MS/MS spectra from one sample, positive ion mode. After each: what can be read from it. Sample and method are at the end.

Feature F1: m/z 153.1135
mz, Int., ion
83.0607, 4, 
85.0763, 9, C4H9N2+ (loss of C3H4N2)
89.0022, 3, 
95.0605, 25, C5H7N2+ (loss of C2H6N2)
97.0763, 4, C5H9N2+ (loss of C2H4N2)
109.0762, 8, C6H9N2+ (loss of CH4N2)
110.0714, 24, C5H8N3+ (loss of C2H5N)
111.0794, 22, 
111.0917, 20, C6H11N2+ (loss of CH2N2)
112.0871, 100, C5H10N3+ (loss of C2H3N)
113.0950, 2, 
122.0714, 2, 
126.1028, 5, C6H12N3+ (loss of HCN)
136.0871, 44, C7H10N3+ (loss of NH3)
153.1135, 69, C7H13N4+ (precursor)
Interpretation: The ion is C7H13N4+. Eluted at 493 s.

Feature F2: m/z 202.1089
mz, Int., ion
79.0294, 8, C4H3N2+ (loss of C6H9N3)
93.0449, 8, C5H5N2+ (loss of C5H7N3)
95.0605, 2, 
107.0606, 2, 
119.0605, 2, 
120.0558, 20, C6H6N3+ (loss of C4H6N2)
121.0636, 5, 
134.0714, 7, C7H8N3+ (loss of C3H4N2)
136.0871, 3, 
161.0824, 100, C8H9N4+ (loss of C2H3N)
162.0901, 5, 
175.0980, 5, C9H11N4+ (loss of HCN)
179.0929, 12, 
202.1088, 38, C10H12N5+ (precursor)
Interpretation: The ion is C10H12N5+. Eluted at 495 s.

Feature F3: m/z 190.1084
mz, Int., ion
80.0498, 10, C5H6N+ (loss of C4H6N4)
81.0451, 2, 
85.0398, 3, 
107.0605, 6, C6H7N2+ (loss of C3H5N3)
108.0562, 9, C5H6N3+ (loss of C4H6N2)
108.0640, 3, 
110.0717, 3, 
122.0715, 5, C6H8N3+ (loss of C3H4N2)
124.0872, 9, C6H10N3+ (loss of C3H2N2)
132.0556, 3, 
148.0869, 6, C8H10N3+ (loss of CH2N2)
149.0823, 100, C7H9N4+ (loss of C2H3N)
150.0903, 5, 
163.0981, 5, C8H11N4+ (loss of HCN)
167.0064, 2, 
173.0826, 9, C9H9N4+ (loss of NH3)
190.1082, 18, C9H12N5+ (precursor)
Interpretation: The ion is C9H12N5+. Eluted at 499 s.

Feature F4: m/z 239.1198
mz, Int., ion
80.0499, 2, C5H6N+ (loss of C10H9NO)
90.9774, 1, 
94.0654, 3, C6H8N+ (loss of C9H7NO)
95.0226, 1, 
118.0653, 5, C8H8N+ (loss of C7H7NO)
130.0656, 2, C9H8N+ (loss of C6H7NO)
146.0602, 23, C9H8NO+ (loss of C6H7N)
147.0680, 25, C9H9NO+•
157.0513, 1, 
158.0601, 2, C10H8NO+ (loss of C5H7N)
159.0681, 1, 
160.0758, 6, C10H10NO+ (loss of C5H5N)
171.0674, 1, 
198.0622, 1, 
198.0773, 3, 
198.0927, 9, C13H12NO+ (loss of C2H3N)
199.0845, 1, 
211.1229, 9, C14H15N2+ (loss of CO)
212.0929, 1, 
222.0921, 2, C15H12NO+ (loss of NH3)
224.0946, 5, C14H12N2O+•
239.1188, 100, C15H15N2O+ (precursor)
Interpretation: The ion is C15H15N2O+. Eluted at 501 s.

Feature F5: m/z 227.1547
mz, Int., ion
90.9768, 14, 
98.9616, 2, 
100.9673, 4, 
114.9564, 9, 
115.9529, 4, 
115.9640, 3, 
116.9618, 2, 
116.9733, 3, 
117.9805, 6, 
118.9837, 3, 
143.9592, 5, 
144.9554, 7, 
161.9700, 11, 
162.9696, 5, 
163.0031, 2, 
184.0998, 100, C12H12N2+•
185.1076, 7, C12H13N2+ (loss of C3H6)
227.1550, 10, C15H19N2+ (precursor)
Interpretation: [M+H]+ of C15H18N2: N-Isopropyl-N-phenyl-p-phenylenediamine, CC(C)Nc1ccc(Nc2ccccc2)cc1. Eluted at 504 s.
Structure candidates for C15H18N2 [M+H]+, most likely first: 0.95 N-Isopropyl-N-phenyl-p-phenylenediamine, CC(C)Nc1ccc(Nc2ccccc2)cc1 | 0.05 other

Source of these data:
Species: Mus musculus
Instrument: Q Exactive
Material: feces
Data set: IHCair BSH mouse fecal QE
Repository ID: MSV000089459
